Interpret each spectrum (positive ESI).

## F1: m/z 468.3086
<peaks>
86.0970 / 19 C5H12N+
104.1074 / 86 C5H14NO+
125.0000 / 7 C2H6O4P+
184.0734 / 100 C5H15NO4P+
450.2983 / 10 C22H45NO6P+ loss of H2O
468.3090 / 19 C22H47NO7P+ (precursor)
</peaks>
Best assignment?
Level 3: LPC 14:0 | C22H46NO7P | [M+H]+. Branching and the place of the chain on the backbone are not determined. RT 583 s.

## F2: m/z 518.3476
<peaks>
81.0705 / 18 C6H9+
85.0654 / 28 C5H9O+
91.0548 / 16 C7H7+
93.0704 / 37 C7H9+
95.0496 / 15 C6H7O+
95.0861 / 34 C7H11+
105.0701 / 27 C8H9+
107.0859 / 100 C8H11+
109.0654 / 26 C7H9O+
109.1017 / 22 C8H13+
119.0855 / 25 C9H11+
121.1013 / 53 C9H13+
123.0808 / 18 C8H11O+
125.0964 / 51 C8H13O+
131.0860 / 25 C10H11+
133.1012 / 33 C10H13+
143.0857 / 16 C11H11+
145.1013 / 22
147.1169 / 17 C11H15+
149.0961 / 34 C10H13O+
157.1015 / 16 C12H13+
159.0806 / 15 C11H11O+
159.1173 / 16 C12H15+
167.1060 / 22
171.1173 / 15 C13H15+
173.0965 / 17 C12H13O+
175.1122 / 15 C12H15O+
177.0916 / 18 C11H13O2+
179.1069 / 15 C11H15O2+
187.1125 / 15 C13H15O+
299.2005 / 17 C20H27O2+
317.2132 / 15 C20H29O3+
339.1958 / 15
359.2219 / 20 C22H31O4+
465.3027 / 38 C30H41O4+ loss of 2 H2O + NH3
483.3134 / 47 C30H43O5+ loss of H2O + NH3
</peaks>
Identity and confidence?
Ion formula C30H48NO6+; adduct and structure open. (p = 1.00). RT 577 s.

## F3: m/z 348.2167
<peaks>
83.0497 / 7 C5H7O+
89.0603 / 6
93.0704 / 5 C7H9+
97.0654 / 4 C6H9O+
101.0601 / 9 C5H9O2+
105.0703 / 33 C8H9+
111.0444 / 31 C6H7O2+
115.0756 / 11 C6H11O2+
119.0859 / 5 C9H11+
121.0650 / 13 C8H9O+
129.0548 / 14 C6H9O3+
130.1593 / 8
135.1169 / 8 C10H15+
143.0703 / 13 C7H11O3+
147.0652 / 4 C6H11O4+
153.1274 / 10 C10H17O+
161.0810 / 11 C7H13O4+
165.0910 / 12 C10H13O2+
185.1533 / 4 C11H21O2+
219.1743 / 100 C15H23O+
220.1331 / 9 C13H18NO2+
227.1273 / 23
267.1750 / 6 C19H23O+ loss of CH7NO3
285.1844 / 11
313.1776 / 11
320.2213 / 6
330.2082 / 6 C20H28NO3+ loss of H2O
331.1876 / 16
348.2173 / 91 C20H30NO4+ (precursor)
</peaks>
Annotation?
Ion formula C20H30NO4+; adduct and structure open. (p = 0.99). RT 580 s.

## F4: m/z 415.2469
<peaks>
81.0707 / 35 C6H9+
85.0655 / 18 C5H9O+
91.0549 / 22 C7H7+
93.0703 / 25 C7H9+
95.0499 / 25 C6H7O+
95.0860 / 40 C7H11+
105.0703 / 21 C8H9+
107.0858 / 42 C8H11+
109.0650 / 31 C7H9O+
109.1014 / 28 C8H13+
117.0912 / 100 C6H13O2+
119.0857 / 78 C9H11+
121.1014 / 31 C9H13+
123.0809 / 21 C8H11O+
131.0856 / 23 C10H11+
133.1015 / 34 C10H13+
135.0804 / 34 C9H11O+
140.0380 / 38
145.1008 / 31
147.0802 / 19 C10H11O+
147.1172 / 32 C11H15+
149.0963 / 25 C10H13O+
151.0757 / 21 C9H11O2+
157.1014 / 20 C12H13+
159.0807 / 19 C11H11O+
159.1168 / 24 C12H15+
161.0962 / 20 C11H13O+
171.1170 / 34 C13H15+
173.0968 / 23 C12H13O+
189.0907 / 19 C12H13O2+
199.1122 / 22 C14H15O+
213.1278 / 20 C15H17O+
351.2329 / 20 C24H31O2+ loss of CH2O2 + H2O
369.2422 / 19 C24H33O3+ loss of CH2O2
379.2260 / 20
397.2397 / 41 C25H33O4+ loss of H2O
</peaks>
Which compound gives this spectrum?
Level 4: C25H35O5+. RT 588 s.

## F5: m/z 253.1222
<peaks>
105.0339 / 5 C7H5O+
175.0754 / 82 C11H11O2+ loss of C6H6
193.1012 / 5 C15H13+ loss of C2H4O2
207.0805 / 10 C15H11O+ loss of C2H6O
235.1117 / 100 C17H15O+ loss of H2O
253.1221 / 68 C17H17O2+ (precursor)
</peaks>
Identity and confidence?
Ion formula C17H17O2+; adduct and structure open. (p = 1.00). RT 587 s.

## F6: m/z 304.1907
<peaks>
89.0603 / 13
95.0496 / 7 C6H7O+
105.0702 / 100 C8H9+
121.0650 / 24 C8H9O+
147.0806 / 6 C10H11O+
165.0910 / 9 C10H13O2+
183.1016 / 59 C10H15O3+
</peaks>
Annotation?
Ion formula C18H26NO3+; adduct and structure open. (p = 1.00). RT 579 s.

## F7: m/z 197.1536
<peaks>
81.0705 / 23 C6H9+
83.0861 / 9 C6H11+
85.0654 / 4 C5H9O+
93.0704 / 7 C7H9+
95.0860 / 24 C7H11+
97.0652 / 19 C6H9O+
101.0601 / 6 C5H9O2+ loss of C7H12
105.0703 / 13 C8H9+ loss of C4H12O2
107.0859 / 13 C8H11+ loss of C4H10O2
109.0652 / 5 C7H9O+ loss of C5H12O
109.1015 / 6 C8H13+ loss of C4H8O2
115.0756 / 26 C6H11O2+ loss of C6H10
119.0858 / 30 C9H11+ loss of C3H10O2
121.1014 / 21 C9H13+ loss of C3H8O2
123.0807 / 22 C8H11O+ loss of C4H10O
127.0755 / 6 C7H11O2+ loss of C5H10
133.1013 / 13 C10H13+ loss of C2H8O2
135.1169 / 30 C10H15+ loss of C2H6O2
137.0963 / 4 C9H13O+ loss of C3H8O
137.1326 / 55 C10H17+ loss of C2H4O2
141.0912 / 14 C8H13O2+ loss of C4H8
151.1122 / 4 C10H15O+ loss of C2H6O
161.1325 / 100 C12H17+ loss of 2 H2O
179.1093 / 4
179.1431 / 83 C12H19O+ loss of H2O
197.1537 / 18 C12H21O2+ (precursor)
</peaks>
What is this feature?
Ion formula C12H21O2+; adduct and structure open. (p = 1.00). RT 586 s.

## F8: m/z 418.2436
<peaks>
81.0705 / 5 C6H9+
83.0498 / 6 C5H7O+
93.0704 / 4 C7H9+
101.0601 / 8 C5H9O2+
107.0861 / 4 C8H11+
109.0654 / 5 C7H9O+
111.0444 / 28 C6H7O2+
119.0860 / 4 C9H11+
129.0549 / 18 C6H9O3+
133.1015 / 5 C10H13+
145.1012 / 5
147.0653 / 7 C6H11O4+
157.1012 / 5 C12H13+
183.1016 / 6 C10H15O3+
201.1121 / 64 C10H17O4+
255.1592 / 6 C14H23O4+
273.1688 / 8
383.2249 / 7
401.2175 / 100 C20H33O8+ loss of NH3
</peaks>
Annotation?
Ion formula C20H36NO8+; adduct and structure open. (p = 1.00). RT 585 s.

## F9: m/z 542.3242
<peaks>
86.0970 / 21 C5H12N+
104.1074 / 75 C5H14NO+
125.0000 / 9 C2H6O4P+
184.0734 / 100 C5H15NO4P+
524.3109 / 6
542.3229 / 12 C28H49NO7P+ (precursor)
</peaks>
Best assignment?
[M+H]+ of LPC 20:5, C28H48NO7P (rule-based lipid annotation). Double-bond position and branching are not determined. RT 587 s.

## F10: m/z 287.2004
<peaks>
81.0704 / 3 C6H9+
95.0860 / 4 C7H11+
105.0703 / 4 C8H9+
107.0859 / 7 C8H11+
119.0858 / 5 C9H11+
121.1015 / 5 C9H13+
123.0807 / 4 C8H11O+
133.1013 / 7 C10H13+
137.0958 / 4 C9H13O+
143.0854 / 4 C11H11+
145.1012 / 5
147.1170 / 4 C11H15+
149.0962 / 4 C10H13O+
157.1013 / 7 C12H13+
159.1169 / 6 C12H15+
165.1273 / 7 C11H17O+
171.1167 / 7 C13H15+
173.1324 / 4 C13H17+
185.1326 / 6 C14H17+
187.1120 / 5 C13H15O+
197.1323 / 4 C15H17+ loss of C4H10O2
199.1116 / 5 C14H15O+ loss of C5H12O
201.1274 / 3 C14H17O+ loss of C5H10O
209.1324 / 4 C16H17+ loss of C3H10O2
213.1286 / 4 C15H17O+ loss of C4H10O
213.1636 / 6 C16H21+ loss of C3H6O2
227.1433 / 8 C16H19O+ loss of C3H8O
227.1789 / 6
229.1225 / 4 C15H17O2+ loss of C4H10
241.1588 / 6 C17H21O+ loss of C2H6O
245.1536 / 5 C16H21O2+ loss of C3H6
255.1742 / 17 C18H23O+ loss of CH4O
257.1898 / 11 C18H25O+ loss of CH2O
269.1538 / 9
269.1902 / 4 C19H25O+ loss of H2O
287.2008 / 100 C19H27O2+ (precursor)
</peaks>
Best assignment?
Ion formula C19H27O2+; adduct and structure open. (p = 1.00). RT 588 s.

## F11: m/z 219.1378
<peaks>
105.0702 / 6 C8H9+
107.0860 / 5 C8H11+
119.0857 / 10 C9H11+
121.1016 / 4 C9H13+ loss of C5H6O2
131.0857 / 24 C10H11+ loss of C4H8O2
133.1013 / 5 C10H13+ loss of C4H6O2
145.1012 / 34
147.1171 / 4 C11H15+ loss of C3H4O2
158.1091 / 6
159.0805 / 6 C11H11O+ loss of C3H8O
159.1168 / 9 C12H15+ loss of C2H4O2
173.1326 / 100 C13H17+ loss of CH2O2
177.0910 / 8 C11H13O2+ loss of C3H6
191.1431 / 16 C13H19O+ loss of CO
201.1272 / 7 C14H17O+ loss of H2O
219.1379 / 82 C14H19O2+ (precursor)
</peaks>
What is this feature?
Level 3: related to the [M+H-H2O]+ ion of parthenolide, C=C1C(=O)OC2C1CCC(C)=CCCC1(C)OC21, with -C (-12.0000 Da). That gives C14H19O2+. The scaffold is a hypothesis. RT 574 s.

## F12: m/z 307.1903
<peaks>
81.0706 / 20 C6H9+
85.0651 / 20
93.0703 / 20 C7H9+
95.0861 / 35 C7H11+
107.0859 / 33 C8H11+
109.0650 / 28 C7H9O+
109.1016 / 21 C8H13+
119.0860 / 30 C9H11+
121.1015 / 43 C9H13+
123.0809 / 25 C8H11O+
131.0858 / 21 C10H11+
133.1015 / 36 C10H13+
135.0807 / 23
145.1013 / 32
147.1172 / 21 C11H15+
151.0756 / 20 C9H11O2+
159.1169 / 38 C12H15+
161.0963 / 21 C11H13O+
161.1323 / 26 C12H17+
167.0704 / 76
171.1169 / 24 C13H15+
173.0961 / 23 C12H13O+
173.1325 / 25
187.1119 / 29 C13H15O+
201.1270 / 20
205.1225 / 22 C13H17O2+
215.1069 / 22
229.1581 / 29
243.1748 / 33 C17H23O+ loss of CH2O2 + H2O
247.1318 / 21
247.1681 / 23
261.1852 / 34 C17H25O2+ loss of CH2O2
271.1318 / 27
271.1694 / 39 C18H23O2+ loss of 2 H2O
289.1800 / 100 C18H25O3+ loss of H2O
307.1904 / 70 C18H27O4+ (precursor)
</peaks>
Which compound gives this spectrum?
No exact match. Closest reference: parthenolide, C=C1C(=O)OC2C1CCC(C)=CCCC1(C)OC21 ([M+H]+ 249.1485), shifted by +58.0419 (+C3H6O). Ion C18H27O4+, neutral C18H26O4. Treat the relationship as a lead only. RT 577 s.

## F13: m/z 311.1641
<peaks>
81.0706 / 9 C6H9+
93.0703 / 9 C7H9+
95.0497 / 7 C6H7O+
95.0860 / 11 C7H11+
105.0704 / 6 C8H9+
107.0859 / 12 C8H11+
109.1016 / 9 C8H13+
119.0857 / 7 C9H11+
121.1016 / 11 C9H13+
123.0808 / 7 C8H11O+
131.0856 / 8 C10H11+
135.0807 / 6 C9H11O+
137.0964 / 7 C9H13O+
145.1013 / 7
149.0964 / 6 C10H13O+
157.1015 / 7 C12H13+
159.1172 / 8 C12H15+
173.0964 / 8 C12H13O+
173.1325 / 6 C13H17+
175.1122 / 6 C12H15O+
186.1572 / 6
188.1623 / 6
195.1173 / 6 C15H15+
201.1278 / 7 C14H17O+
207.1176 / 6 C16H15+
209.0959 / 6 C15H13O+
209.1170 / 8 C12H17O3+
209.1340 / 10 C16H17+
215.1432 / 6 C15H19O+ loss of C5H4O2
219.1388 / 6 C14H19O2+ loss of C6H4O
237.1278 / 100 C17H17O+ loss of C3H6O2
251.1436 / 10 C18H19O+ loss of C2H4O2
265.1583 / 6
279.1373 / 26
293.1542 / 7 C20H21O2+ loss of H2O
311.1642 / 69 C20H23O3+ (precursor)
</peaks>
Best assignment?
Ion formula C20H23O3+; adduct and structure open. (p = 1.00). RT 580 s.

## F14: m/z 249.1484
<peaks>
81.0705 / 4 C6H9+
85.0654 / 9 C5H9O+
87.0446 / 3 C4H7O2+
91.0546 / 2 C7H7+
93.0704 / 5 C7H9+
95.0861 / 3 C7H11+
105.0704 / 3 C8H9+
107.0859 / 6 C8H11+
109.0651 / 2 C7H9O+
109.1017 / 3 C8H13+
115.0392 / 5 C5H7O3+
119.0858 / 6 C9H11+
121.1014 / 7 C9H13+
133.1013 / 9 C10H13+
135.0806 / 4 C9H11O+
135.1169 / 7 C10H15+
145.1012 / 4
147.0807 / 5 C10H11O+
147.1167 / 4 C11H15+
149.0602 / 2 C9H9O2+
157.1012 / 4 C12H13+ loss of C3H8O3
161.0963 / 4 C11H13O+ loss of C4H8O2
161.1324 / 4 C12H17+ loss of C3H4O3
171.1168 / 10 C13H15+ loss of C2H6O3
175.0757 / 3 C11H11O2+ loss of C4H10O
175.1116 / 5 C12H15O+ loss of C3H6O2
175.1476 / 3
179.0702 / 9 C10H11O3+ loss of C5H10
185.1327 / 6 C14H17+ loss of CH2O2 + H2O
189.0911 / 3 C12H13O2+ loss of C3H8O
189.1274 / 30 C13H17O+ loss of C2H4O2
193.0859 / 3 C11H13O3+ loss of C4H8
203.1432 / 13 C14H19O+ loss of CH2O2
213.1276 / 4 C15H17O+ loss of 2 H2O
231.1379 / 33 C15H19O2+ loss of H2O
249.1484 / 100 C15H21O3+ (precursor)
</peaks>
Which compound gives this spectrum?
Ion formula C15H21O3+; adduct and structure open. (p = 1.00). RT 584 s.

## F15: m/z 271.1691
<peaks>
81.0706 / 6 C6H9+
85.0653 / 7 C5H9O+
95.0496 / 4 C6H7O+
95.0862 / 6 C7H11+
105.0702 / 4 C8H9+
107.0858 / 4 C8H11+
109.1014 / 11 C8H13+
113.0598 / 5 C6H9O2+
119.0859 / 7 C9H11+
127.0755 / 4 C7H11O2+
133.1013 / 6 C10H13+
135.1171 / 5 C10H15+
145.1015 / 4
147.0806 / 13 C10H11O+
157.1013 / 5 C12H13+
169.1013 / 7 C13H13+
171.1169 / 15 C13H15+
173.0959 / 8 C12H13O+ loss of C6H10O
183.1167 / 6 C14H15+ loss of C4H8O2
185.1325 / 4 C14H17+ loss of C4H6O2
187.1117 / 12 C13H15O+ loss of C5H8O
189.0910 / 4 C12H13O2+ loss of C6H10
193.0407 / 5
197.0365 / 5
211.0079 / 4
211.1121 / 7 C15H15O+ loss of C3H8O
211.1479 / 8 C16H19+ loss of C2H4O2
213.1272 / 5 C15H17O+ loss of C3H6O
215.1071 / 10 C14H15O2+ loss of C4H8
225.1292 / 5
225.1641 / 8 C17H21+ loss of CH2O2
229.1586 / 11 C16H21O+ loss of C2H2O
243.1744 / 5 C17H23O+ loss of CO
253.1217 / 7
253.1592 / 8 C18H21O+ loss of H2O
271.1691 / 100 C18H23O2+ (precursor)
</peaks>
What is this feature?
Ion formula C18H23O2+; adduct and structure open. (p = 0.99). RT 579 s.

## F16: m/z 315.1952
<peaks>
81.0705 / 19 C6H9+
85.0654 / 14 C5H9O+
93.0703 / 15 C7H9+
95.0497 / 15 C6H7O+
95.0860 / 21 C7H11+
105.0338 / 15 C7H5O+
105.0703 / 15 C8H9+
107.0860 / 18 C8H11+
109.0652 / 16 C7H9O+
113.0601 / 13 C6H9O2+
119.0858 / 22 C9H11+
121.1017 / 18 C9H13+
127.0753 / 15 C7H11O2+
133.1015 / 17 C10H13+
135.0805 / 15 C9H11O+
135.1171 / 18 C10H15+
145.1009 / 16
149.0964 / 15 C10H13O+
157.1015 / 20 C12H13+
159.1170 / 14 C12H15+
171.1169 / 21 C13H15+
195.1177 / 14 C15H15+
199.1123 / 13 C14H15O+
205.1223 / 13 C13H17O2+
209.1327 / 14 C16H17+
211.1481 / 15 C16H19+
213.1275 / 18 C15H17O+
219.1376 / 29
227.1429 / 13 C16H19O+ loss of C4H8O2
241.1219 / 18
255.1382 / 20 C17H19O2+ loss of C3H8O
255.1743 / 22 C18H23O+ loss of C2H4O2
269.1559 / 19
269.1891 / 25
297.1855 / 43 C20H25O2+ loss of H2O
315.1983 / 100 C20H27O3+ (precursor)
</peaks>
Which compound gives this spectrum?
Ion formula C20H27O3+; adduct and structure open. (p = 0.99). RT 589 s.

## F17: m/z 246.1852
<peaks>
95.0860 / 11 C7H11+
105.0703 / 100 C8H9+
109.1015 / 19 C8H13+
119.0858 / 43 C9H11+
131.0856 / 6 C10H11+
145.1012 / 11
169.1012 / 8 C13H13+ loss of C3H11NO
201.1638 / 7 C15H21+ loss of CH3NO
211.1481 / 9 C16H19+ loss of H2O + NH3
229.1586 / 22 C16H21O+ loss of NH3
246.1849 / 17 C16H24NO+ (precursor)
</peaks>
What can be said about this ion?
Ion formula C16H24NO+; adduct and structure open. (p = 1.00). RT 584 s.

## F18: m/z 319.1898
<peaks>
81.0705 / 17 C6H9+
93.0703 / 20 C7H9+
95.0861 / 21 C7H11+
97.0653 / 19 C6H9O+
105.0702 / 17 C8H9+
107.0859 / 33 C8H11+
109.0654 / 17 C7H9O+
109.1016 / 19 C8H13+
119.0859 / 22 C9H11+
121.1014 / 25 C9H13+
125.0963 / 26 C8H13O+
129.0184 / 100 C5H5O4+
133.1014 / 19 C10H13+
137.0960 / 17 C9H13O+
143.0340 / 28 C6H7O4+
145.1013 / 21
147.1170 / 16 C11H15+
155.1067 / 23 C9H15O2+
157.1013 / 15 C12H13+
159.1171 / 19 C12H15+
161.0960 / 16 C11H13O+
171.1167 / 16 C13H15+
173.1322 / 16 C13H17+
185.0812 / 42 C9H13O4+
199.1127 / 15 C14H15O+
213.1280 / 15 C15H17O+
217.1227 / 28 C14H17O2+
241.1587 / 15 C17H21O+ loss of C2H6O3
255.1747 / 15 C18H23O+ loss of CH2O2 + H2O
259.1700 / 25 C17H23O2+ loss of C2H4O2
273.1856 / 23 C18H25O2+ loss of CH2O2
283.1698 / 19 C19H23O2+ loss of 2 H2O
287.1643 / 18 C18H23O3+ loss of CH4O
301.1802 / 40 C19H25O3+ loss of H2O
301.2163 / 19
319.1903 / 66 C19H27O4+ (precursor)
</peaks>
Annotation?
Ion formula C19H27O4+; adduct and structure open. (p = 0.97). RT 585 s.

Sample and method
Source given for the study: environmental samples
Instrument: Q Exactive
Preparation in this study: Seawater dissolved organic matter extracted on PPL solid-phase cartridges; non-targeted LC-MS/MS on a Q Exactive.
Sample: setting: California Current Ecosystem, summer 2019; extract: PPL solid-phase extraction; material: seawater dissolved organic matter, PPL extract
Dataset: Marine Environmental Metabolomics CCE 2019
Tags: Metabolomics, Dissolved Organic Matter, DOM, Environmental Metabolomics, California Current Ecosystem
